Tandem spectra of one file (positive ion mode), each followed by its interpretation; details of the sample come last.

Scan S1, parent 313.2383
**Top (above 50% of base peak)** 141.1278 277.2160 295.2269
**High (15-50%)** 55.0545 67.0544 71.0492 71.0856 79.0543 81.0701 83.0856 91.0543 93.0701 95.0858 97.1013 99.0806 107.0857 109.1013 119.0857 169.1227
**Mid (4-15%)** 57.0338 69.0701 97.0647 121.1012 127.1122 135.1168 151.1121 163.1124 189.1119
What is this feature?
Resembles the [M+H-H2O]+ spectrum of FA 18:1;O2 (m/z 297.2424); the precursor differs by +O. Ion formula C18H33O4+. The link is tentative. tR 363 s.
Annotated peaks: 55.0545 C4H7+; 57.0338 C3H5O+; 67.0544 C5H7+; 69.0701 C5H9+; 71.0492 C4H7O+; 71.0856 C5H11+; 79.0543 C6H7+; 81.0701 C6H9+; 83.0856 C6H11+; 91.0543 C7H7+; 93.0701 C7H9+; 95.0858 C7H11+; 97.0647 C6H9O+; 97.1013 C7H13+; 99.0806 C6H11O+; 107.0857 C8H11+; 109.1013 C8H13+; 119.0857 C9H11+; 121.1012 C9H13+; 127.1122 C8H15O+; 135.1168 C10H15+; 151.1121 C10H15O+; 163.1124 C11H15O+; 169.1227 C10H17O2+; 189.1119 C9H17O4+; 277.2160 C18H29O2+; 295.2269 C18H31O3+

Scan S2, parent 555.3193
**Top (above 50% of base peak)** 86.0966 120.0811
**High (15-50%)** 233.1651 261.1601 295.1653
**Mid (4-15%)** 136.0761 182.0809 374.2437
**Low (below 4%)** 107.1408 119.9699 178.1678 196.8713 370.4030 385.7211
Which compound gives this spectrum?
Likely formula C30H42N4O6 ([M+H]+, ion C30H43N4O6+). tR 285 s.
Annotated peaks: 86.0966 C5H12N+; 120.0811 C8H10N+; 136.0761 C8H10NO+; 182.0809 C9H12NO3+; 233.1651 C14H21N2O+; 261.1601 C15H21N2O2+; 295.1653 C15H23N2O4+; 374.2437 C21H32N3O3+
Structure candidates for C30H42N4O6 [M+H]+, most likely first: CC(C)CC(NC(=O)C(N)Cc1ccccc1)C(=O)NC(CC(C)C)C(=O)NC(Cc1ccc(O)cc1)C(=O)O (in silico) 0.07; CCC(C)C(NC(=O)C(N)Cc1ccccc1)C(=O)NC(CC(C)C)C(=O)NC(Cc1ccc(O)cc1)C(=O)O (in silico) 0.04; other 0.89

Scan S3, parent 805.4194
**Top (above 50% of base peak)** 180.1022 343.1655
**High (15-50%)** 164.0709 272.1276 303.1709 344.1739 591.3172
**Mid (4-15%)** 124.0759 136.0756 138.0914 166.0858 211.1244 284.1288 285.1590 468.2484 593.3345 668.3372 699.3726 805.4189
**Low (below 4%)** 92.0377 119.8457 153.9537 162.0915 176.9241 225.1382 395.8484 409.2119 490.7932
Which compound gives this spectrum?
No confident match or formula. tR 341 s.

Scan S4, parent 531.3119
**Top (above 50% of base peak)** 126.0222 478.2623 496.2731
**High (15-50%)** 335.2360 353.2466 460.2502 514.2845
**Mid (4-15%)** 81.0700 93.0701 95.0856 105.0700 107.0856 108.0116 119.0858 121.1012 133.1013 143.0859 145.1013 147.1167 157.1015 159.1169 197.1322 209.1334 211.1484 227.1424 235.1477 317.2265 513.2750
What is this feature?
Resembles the [M+NH4]+ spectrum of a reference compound (CC(CCC(=O)O)C1CCC2C3C(O)CC4CC(NCCS(=O)(=O)O)CCC4(C)C3CC(O)C12C, m/z 533.3255); the precursor differs by -H2. Formula C26H43NO7S, [M+NH4]+. Probably two fewer hydrogens (one more ring or double bond); the site is not known. Treat the relationship as a lead only. tR 311 s.
Annotated peaks: 81.0700 C6H9+; 93.0701 C7H9+; 95.0856 C7H11+; 105.0700 C8H9+; 107.0856 C8H11+; 108.0116 C2H6NO2S+; 119.0858 C9H11+; 121.1012 C9H13+; 126.0222 C2H8NO3S+; 133.1013 C10H13+; 143.0859 C11H11+; 145.1013 C11H13+; 147.1167 C11H15+; 157.1015 C12H13+; 159.1169 C12H15+; 197.1322 C15H17+; 209.1334 C16H17+; 211.1484 C16H19+; 227.1424 C16H19O+; 478.2623 C26H40NO5S+; 496.2731 C26H42NO6S+; 514.2845 C26H44NO7S+

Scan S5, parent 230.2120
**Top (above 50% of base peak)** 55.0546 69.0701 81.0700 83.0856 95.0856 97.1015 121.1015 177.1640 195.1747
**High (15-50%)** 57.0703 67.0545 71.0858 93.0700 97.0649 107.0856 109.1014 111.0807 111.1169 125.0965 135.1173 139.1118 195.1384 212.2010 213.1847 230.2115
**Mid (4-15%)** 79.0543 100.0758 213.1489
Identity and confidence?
Likely formula C13H27NO2 ([M+H]+, ion C13H28NO2+). tR 338 s.
Annotated peaks: 55.0546 C4H7+; 57.0703 C4H9+; 67.0545 C5H7+; 69.0701 C5H9+; 71.0858 C5H11+; 79.0543 C6H7+; 81.0700 C6H9+; 83.0856 C6H11+; 93.0700 C7H9+; 95.0856 C7H11+; 97.0649 C6H9O+; 97.1015 C7H13+; 100.0758 C5H10NO+; 107.0856 C8H11+; 109.1014 C8H13+; 111.0807 C7H11O+; 111.1169 C8H15+; 121.1015 C9H13+; 125.0965 C8H13O+; 135.1173 C10H15+; 177.1640 C13H21+; 195.1747 C13H23O+; 212.2010 C13H26NO+; 213.1847 C13H25O2+; 230.2115 precursor
Structure candidates for C13H27NO2 [M+H]+, most likely first: NC(=O)CCCCCCCCCCCCO (in silico) 0.07; 13-amino-tridecanoic acid, NCCCCCCCCCCCCC(=O)O 0.05; 12-aminotridecanoic acid, CC(N)CCCCCCCCCCC(=O)O 0.05; other 0.83

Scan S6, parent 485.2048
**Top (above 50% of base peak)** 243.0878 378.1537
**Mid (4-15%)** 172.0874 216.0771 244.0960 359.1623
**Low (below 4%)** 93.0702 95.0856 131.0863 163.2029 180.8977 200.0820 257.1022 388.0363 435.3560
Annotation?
Unassigned. tR 297 s.

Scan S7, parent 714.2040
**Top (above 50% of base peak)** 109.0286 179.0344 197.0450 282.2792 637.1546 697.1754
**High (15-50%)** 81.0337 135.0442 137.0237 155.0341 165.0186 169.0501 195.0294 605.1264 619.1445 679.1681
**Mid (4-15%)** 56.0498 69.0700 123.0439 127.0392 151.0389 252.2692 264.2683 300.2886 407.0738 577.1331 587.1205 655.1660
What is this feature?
Likely formula C34H32O16 ([M+NH4]+, ion C34H36NO16+). tR 403 s.
Annotated peaks: 69.0700 C5H9+; 81.0337 C5H5O+; 109.0286 C6H5O2+; 123.0439 C7H7O2+; 127.0392 C6H7O3+; 135.0442 C8H7O2+; 137.0237 C7H5O3+; 151.0389 C8H7O3+; 155.0341 C7H7O4+; 165.0186 C8H5O4+; 169.0501 C8H9O4+; 179.0344 C9H7O4+; 195.0294 C9H7O5+; 197.0450 C9H9O5+; 577.1331 C30H25O12+; 587.1205 C31H23O12+; 619.1445 C32H27O13+; 637.1546 C32H29O14+; 655.1660 C32H31O15+; 679.1681 C34H31O15+; 697.1754 C34H33O16+

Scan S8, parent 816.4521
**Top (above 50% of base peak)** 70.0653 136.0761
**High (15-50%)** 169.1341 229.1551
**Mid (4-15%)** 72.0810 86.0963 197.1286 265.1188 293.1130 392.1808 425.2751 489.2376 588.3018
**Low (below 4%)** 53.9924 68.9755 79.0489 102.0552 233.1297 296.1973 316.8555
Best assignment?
Likely formula C40H61N7O11 ([M+H]+, ion C40H62N7O11+). tR 283 s.
Annotated peaks: 70.0653 C4H8N+; 72.0810 C4H10N+; 86.0963 C5H12N+; 136.0761 C8H10NO+; 169.1341 C9H17N2O+; 197.1286 C10H17N2O2+; 229.1551 C11H21N2O3+; 293.1130 C14H17N2O5+

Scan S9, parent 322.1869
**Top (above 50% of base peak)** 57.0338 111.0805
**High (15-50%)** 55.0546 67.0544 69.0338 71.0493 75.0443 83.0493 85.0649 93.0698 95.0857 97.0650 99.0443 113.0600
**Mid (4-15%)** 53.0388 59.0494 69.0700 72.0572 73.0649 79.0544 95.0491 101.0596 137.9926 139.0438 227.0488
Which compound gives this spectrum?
Likely formula C14H24O7 ([M+NH4]+, ion C14H28NO7+). tR 342 s.
Annotated peaks: 53.0388 C4H5+; 55.0546 C4H7+; 57.0338 C3H5O+; 59.0494 C3H7O+; 67.0544 C5H7+; 69.0338 C4H5O+; 69.0700 C5H9+; 71.0493 C4H7O+; 73.0649 C4H9O+; 75.0443 C3H7O2+; 79.0544 C6H7+; 83.0493 C5H7O+; 85.0649 C5H9O+; 93.0698 C7H9+; 95.0491 C6H7O+; 95.0857 C7H11+; 97.0650 C6H9O+; 99.0443 C5H7O2+; 101.0596 C5H9O2+; 111.0805 C7H11O+; 113.0600 C6H9O2+
Structure candidates for C14H24O7 [M+NH4]+, most likely first: OCC(COCC1CO1)(COCC1CO1)COCC1CO1 0.07; 1,2,4-tris(oxiran-2-ylmethoxy)pentan-3-ol, CC(OCC1CO1)C(O)C(COCC1CO1)OCC1CO1 0.03; other 0.90

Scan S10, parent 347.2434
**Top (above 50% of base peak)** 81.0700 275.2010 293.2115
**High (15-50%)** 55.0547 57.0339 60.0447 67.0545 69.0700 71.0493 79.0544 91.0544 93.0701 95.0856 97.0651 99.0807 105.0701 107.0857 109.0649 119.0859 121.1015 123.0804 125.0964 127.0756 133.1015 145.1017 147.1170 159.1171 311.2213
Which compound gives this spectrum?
Likely formula C18H34O6 ([M+H]+, ion C18H35O6+). tR 292 s.
Annotated peaks: 55.0547 C4H7+; 57.0339 C3H5O+; 67.0545 C5H7+; 69.0700 C5H9+; 71.0493 C4H7O+; 79.0544 C6H7+; 81.0700 C6H9+; 91.0544 C7H7+; 93.0701 C7H9+; 95.0856 C7H11+; 97.0651 C6H9O+; 99.0807 C6H11O+; 105.0701 C8H9+; 107.0857 C8H11+; 109.0649 C7H9O+; 119.0859 C9H11+; 121.1015 C9H13+; 123.0804 C8H11O+; 125.0964 C8H13O+; 127.0756 C7H11O2+; 133.1015 C10H13+; 145.1017 C11H13+; 147.1170 C11H15+; 159.1171 C12H15+; 275.2010 C18H27O2+; 293.2115 C18H29O3+; 311.2213 C18H31O4+

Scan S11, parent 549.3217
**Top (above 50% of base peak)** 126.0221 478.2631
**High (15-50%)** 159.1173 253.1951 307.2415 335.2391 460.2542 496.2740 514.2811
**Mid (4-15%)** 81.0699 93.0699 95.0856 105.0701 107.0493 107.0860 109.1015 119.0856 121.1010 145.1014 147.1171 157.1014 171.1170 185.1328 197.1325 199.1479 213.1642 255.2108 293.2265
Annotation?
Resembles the [M+NH4]+ spectrum of Taurocholic acid (CC(CCC(=O)NCCS(=O)(=O)O)C1CCC2C3C(O)CC4CC(O)CCC4(C)C3CC(O)C12C, m/z 533.3255); the precursor differs by +O. That gives C26H45NO8S ([M+NH4]+). The link is tentative. tR 313 s.
Annotated peaks: 81.0699 C6H9+; 93.0699 C7H9+; 95.0856 C7H11+; 105.0701 C8H9+; 107.0493 C7H7O+; 107.0860 C8H11+; 109.1015 C8H13+; 119.0856 C9H11+; 121.1010 C9H13+; 126.0221 C2H8NO3S+; 145.1014 C11H13+; 147.1171 C11H15+; 157.1014 C12H13+; 159.1173 C12H15+; 171.1170 C13H15+; 185.1328 C14H17+; 197.1325 C15H17+; 199.1479 C15H19+; 213.1642 C16H21+; 478.2631 C26H40NO5S+; 496.2740 C26H42NO6S+

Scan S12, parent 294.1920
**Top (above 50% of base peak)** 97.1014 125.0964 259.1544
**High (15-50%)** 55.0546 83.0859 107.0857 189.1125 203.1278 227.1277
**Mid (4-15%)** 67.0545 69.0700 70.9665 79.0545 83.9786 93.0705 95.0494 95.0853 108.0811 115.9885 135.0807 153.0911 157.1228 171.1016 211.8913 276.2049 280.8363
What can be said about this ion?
Likely formula C13H24O6 ([M+NH4]+, ion C13H28NO6+). tR 317 s.
Annotated peaks: 55.0546 C4H7+; 67.0545 C5H7+; 69.0700 C5H9+; 79.0545 C6H7+; 83.0859 C6H11+; 93.0705 C7H9+; 95.0494 C6H7O+; 95.0853 C7H11+; 97.1014 C7H13+; 107.0857 C8H11+; 125.0964 C8H13O+; 135.0807 C9H11O+; 153.0911 C9H13O2+; 157.1228 C9H17O2+; 189.1125 C9H17O4+; 203.1278 C10H19O4+; 227.1277 C12H19O4+; 259.1544 C13H23O5+
Structure candidates for C13H24O6 [M+NH4]+, most likely first: 9-O-(2,3-dihydroxypropyl) 1-O-methyl nonanedioate, COC(=O)CCCCCCCC(=O)OCC(O)CO (in silico) 0.09; COC(=O)CCCCCCCC(=O)OC(CO)CO (in silico) 0.03; other 0.88

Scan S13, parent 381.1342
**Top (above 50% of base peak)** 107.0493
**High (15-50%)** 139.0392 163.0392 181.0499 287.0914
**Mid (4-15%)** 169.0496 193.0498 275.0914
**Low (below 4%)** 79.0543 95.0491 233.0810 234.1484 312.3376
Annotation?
Likely formula C22H20O6 ([M+H]+, ion C22H21O6+). Class: Diarylheptanoids. tR 370 s.
Annotated peaks: 107.0493 C7H7O+; 139.0392 C7H7O3+; 163.0392 C9H7O3+; 169.0496 C8H9O4+; 181.0499 C9H9O4+; 193.0498 C10H9O4+; 275.0914 C15H15O5+; 287.0914 C16H15O5+
Structure candidates for C22H20O6 [M+H]+, most likely first: O=C(CCc1ccc(O)cc1)c1c(O)cc(O)c(Cc2ccccc2O)c1O (in silico) 0.17; CC(=O)c1c(O)c(Cc2ccccc2O)c(O)c(Cc2ccccc2O)c1O 0.04; other 0.79

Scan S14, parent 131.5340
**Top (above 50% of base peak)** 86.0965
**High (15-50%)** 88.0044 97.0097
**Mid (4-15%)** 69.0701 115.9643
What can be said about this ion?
Unassigned. tR 359 s.

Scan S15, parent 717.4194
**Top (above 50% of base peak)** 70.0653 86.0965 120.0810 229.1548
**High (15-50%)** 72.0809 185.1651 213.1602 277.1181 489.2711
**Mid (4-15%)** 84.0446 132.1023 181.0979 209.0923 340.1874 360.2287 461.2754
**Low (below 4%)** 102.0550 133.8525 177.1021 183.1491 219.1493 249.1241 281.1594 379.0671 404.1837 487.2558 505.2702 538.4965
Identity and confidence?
Likely formula C36H56N6O9 ([M+H]+, ion C36H57N6O9+). tR 289 s.
Annotated peaks: 70.0653 C4H8N+; 72.0809 C4H10N+; 84.0446 C4H6NO+; 86.0965 C5H12N+; 120.0810 C8H10N+; 132.1023 C6H14NO2+; 181.0979 C9H13N2O2+; 185.1651 C10H21N2O+; 209.0923 C10H13N2O3+; 213.1602 C11H21N2O2+; 229.1548 C11H21N2O3+; 277.1181 C14H17N2O4+; 340.1874 C16H26N3O5+; 360.2287 C20H30N3O3+; 489.2711 C25H37N4O6+

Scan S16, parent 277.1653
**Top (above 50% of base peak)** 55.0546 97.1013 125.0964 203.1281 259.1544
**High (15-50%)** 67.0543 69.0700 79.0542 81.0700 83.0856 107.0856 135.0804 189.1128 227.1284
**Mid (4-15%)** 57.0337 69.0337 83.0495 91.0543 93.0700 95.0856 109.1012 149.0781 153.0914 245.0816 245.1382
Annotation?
Likely formula C13H24O6 ([M+H]+, ion C13H25O6+). tR 314 s.
Annotated peaks: 55.0546 C4H7+; 57.0337 C3H5O+; 67.0543 C5H7+; 69.0337 C4H5O+; 69.0700 C5H9+; 79.0542 C6H7+; 81.0700 C6H9+; 83.0495 C5H7O+; 83.0856 C6H11+; 91.0543 C7H7+; 93.0700 C7H9+; 95.0856 C7H11+; 97.1013 C7H13+; 107.0856 C8H11+; 109.1012 C8H13+; 125.0964 C8H13O+; 135.0804 C9H11O+; 189.1128 C9H17O4+; 203.1281 C10H19O4+; 227.1284 C12H19O4+; 245.1382 C12H21O5+; 259.1544 C13H23O5+
Structure candidates for C13H24O6 [M+H]+, most likely first: 9-O-(2,3-dihydroxypropyl) 1-O-methyl nonanedioate, COC(=O)CCCCCCCC(=O)OCC(O)CO (in silico) 0.14; other 0.86

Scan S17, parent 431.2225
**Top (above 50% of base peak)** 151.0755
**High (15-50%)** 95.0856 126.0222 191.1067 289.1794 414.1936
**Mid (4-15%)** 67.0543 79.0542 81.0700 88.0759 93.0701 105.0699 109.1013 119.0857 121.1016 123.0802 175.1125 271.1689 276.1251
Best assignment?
Likely formula C20H31NO6S ([M+NH4]+, ion C20H35N2O6S+). tR 322 s.
Annotated peaks: 67.0543 C5H7+; 79.0542 C6H7+; 81.0700 C6H9+; 88.0759 C4H10NO+; 93.0701 C7H9+; 95.0856 C7H11+; 105.0699 C8H9+; 109.1013 C8H13+; 119.0857 C9H11+; 121.1016 C9H13+; 123.0802 C8H11O+; 126.0222 C2H8NO3S+; 151.0755 C9H11O2+; 175.1125 C12H15O+; 191.1067 C12H15O2+; 271.1689 C18H23O2+; 289.1794 C18H25O3+; 414.1936 C20H32NO6S+
Structure candidates for C20H31NO6S [M+NH4]+, most likely first: Cc1c(O)cc2c(c1C)OC(C)(CCCC(C)C(=O)NCCS(=O)(=O)O)CC2 (in silico) 0.13; other 0.87

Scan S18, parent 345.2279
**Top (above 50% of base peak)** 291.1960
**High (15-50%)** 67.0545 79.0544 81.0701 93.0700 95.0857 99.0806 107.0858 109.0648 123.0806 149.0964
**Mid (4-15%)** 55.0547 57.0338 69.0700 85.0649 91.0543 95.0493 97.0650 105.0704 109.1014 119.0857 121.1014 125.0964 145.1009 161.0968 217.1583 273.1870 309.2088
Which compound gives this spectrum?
Likely formula C18H32O6 ([M+H]+, ion C18H33O6+). tR 301 s.
Annotated peaks: 55.0547 C4H7+; 57.0338 C3H5O+; 67.0545 C5H7+; 69.0700 C5H9+; 79.0544 C6H7+; 81.0701 C6H9+; 85.0649 C5H9O+; 91.0543 C7H7+; 93.0700 C7H9+; 95.0493 C6H7O+; 95.0857 C7H11+; 97.0650 C6H9O+; 99.0806 C6H11O+; 105.0704 C8H9+; 107.0858 C8H11+; 109.0648 C7H9O+; 109.1014 C8H13+; 119.0857 C9H11+; 121.1014 C9H13+; 123.0806 C8H11O+; 125.0964 C8H13O+; 145.1009 C11H13+; 149.0964 C10H13O+; 161.0968 C11H13O+; 217.1583 C15H21O+; 291.1960 C18H27O3+
Structure candidates for C18H32O6 [M+H]+, most likely first: delta14-10-PhytoF, CCC(O)C=CC1OC(C(O)CCCCCCCC(=O)O)CC1O 0.07; FA 18:2+4O, CCC(O)C1CC(O)C(C=CC(O)CCCCCCCC(=O)O)O1 0.06; delta10-13-PhytoF, CCC1OC(C(O)C=CC(O)CCCCCCCC(=O)O)CC1O 0.04; delta14-9-PhytoF, CCC(O)C=CC(O)C1CC(O)C(CCCCCCCC(=O)O)O1 0.04; other 0.79

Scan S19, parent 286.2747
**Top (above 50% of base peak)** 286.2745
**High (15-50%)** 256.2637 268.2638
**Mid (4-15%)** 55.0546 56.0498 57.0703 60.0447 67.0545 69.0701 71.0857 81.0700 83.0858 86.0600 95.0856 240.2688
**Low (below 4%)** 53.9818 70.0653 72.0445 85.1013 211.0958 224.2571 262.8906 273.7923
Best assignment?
Composition C17H36NO2+; not identified further. tR 404 s.
Annotated peaks: 55.0546 C4H7+; 56.0498 C3H6N+; 57.0703 C4H9+; 60.0447 C2H6NO+; 67.0545 C5H7+; 69.0701 C5H9+; 70.0653 C4H8N+; 71.0857 C5H11+; 72.0445 C3H6NO+; 81.0700 C6H9+; 83.0858 C6H11+; 85.1013 C6H13+; 86.0600 C4H8NO+; 95.0856 C7H11+; 240.2688 C16H34N+; 256.2637 C16H34NO+; 268.2638 C17H34NO+; 286.2745 precursor

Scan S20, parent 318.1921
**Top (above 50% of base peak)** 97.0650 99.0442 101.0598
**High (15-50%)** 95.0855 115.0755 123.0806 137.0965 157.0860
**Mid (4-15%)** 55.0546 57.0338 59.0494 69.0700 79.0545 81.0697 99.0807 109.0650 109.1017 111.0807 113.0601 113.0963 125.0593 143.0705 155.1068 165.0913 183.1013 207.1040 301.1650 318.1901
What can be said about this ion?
Composition C15H28NO6+; not identified further. tR 310 s.
Annotated peaks: 55.0546 C4H7+; 57.0338 C3H5O+; 59.0494 C3H7O+; 69.0700 C5H9+; 79.0545 C6H7+; 81.0697 C6H9+; 95.0855 C7H11+; 97.0650 C6H9O+; 99.0442 C5H7O2+; 99.0807 C6H11O+; 101.0598 C5H9O2+; 109.0650 C7H9O+; 109.1017 C8H13+; 111.0807 C7H11O+; 113.0601 C6H9O2+; 113.0963 C7H13O+; 115.0755 C6H11O2+; 123.0806 C8H11O+; 125.0593 C7H9O2+; 137.0965 C9H13O+; 143.0705 C7H11O3+; 155.1068 C9H15O2+; 157.0860 C8H13O3+; 165.0913 C10H13O2+; 183.1013 C10H15O3+; 301.1650 C15H25O6+; 318.1901 precursor

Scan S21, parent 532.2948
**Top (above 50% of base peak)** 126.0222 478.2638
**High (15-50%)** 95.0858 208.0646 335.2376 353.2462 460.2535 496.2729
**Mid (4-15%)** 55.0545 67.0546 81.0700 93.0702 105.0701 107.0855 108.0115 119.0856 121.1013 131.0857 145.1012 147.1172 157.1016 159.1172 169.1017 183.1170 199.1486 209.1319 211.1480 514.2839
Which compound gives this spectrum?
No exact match. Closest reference: Taurocholic acid, CC(CCC(=O)NCCS(=O)(=O)O)C1CCC2C3C(O)CC4CC(O)CCC4(C)C3CC(O)C12C ([M+H]+ 516.2990), shifted by +15.9949 (+O). Formula C26H45NO8S, [M+H]+. The formula is firmer than the structure. tR 282 s.
Annotated peaks: 67.0546 C5H7+; 81.0700 C6H9+; 93.0702 C7H9+; 95.0858 C7H11+; 105.0701 C8H9+; 107.0855 C8H11+; 108.0115 C2H6NO2S+; 119.0856 C9H11+; 121.1013 C9H13+; 126.0222 C2H8NO3S+; 131.0857 C10H11+; 145.1012 C11H13+; 147.1172 C11H15+; 157.1016 C12H13+; 159.1172 C12H15+; 169.1017 C13H13+; 183.1170 C14H15+; 199.1486 C15H19+; 208.0646 C7H14NO4S+; 209.1319 C16H17+; 211.1480 C16H19+; 335.2376 C24H31O+

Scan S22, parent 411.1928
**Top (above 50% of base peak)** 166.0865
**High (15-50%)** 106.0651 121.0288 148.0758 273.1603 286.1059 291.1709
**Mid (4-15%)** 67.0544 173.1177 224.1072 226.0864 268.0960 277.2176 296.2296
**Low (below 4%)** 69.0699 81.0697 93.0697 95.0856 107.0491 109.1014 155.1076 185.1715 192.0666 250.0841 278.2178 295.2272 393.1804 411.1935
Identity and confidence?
Likely formula C23H26N2O5 ([M+H]+, ion C23H27N2O5+). Class: Benzene and substituted derivatives. tR 326 s.
Annotated peaks: 67.0544 C5H7+; 106.0651 C7H8N+; 121.0288 C7H5O2+; 148.0758 C9H10NO+; 166.0865 C9H12NO2+; 173.1177 C9H17O3+; 224.1072 C15H14NO+; 226.0864 C14H12NO2+; 268.0960 C16H14NO3+; 273.1603 C16H21N2O2+; 291.1709 C16H23N2O3+; 411.1935 precursor

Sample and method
Source: Mus musculus
MS platform: Q Exactive
Dataset: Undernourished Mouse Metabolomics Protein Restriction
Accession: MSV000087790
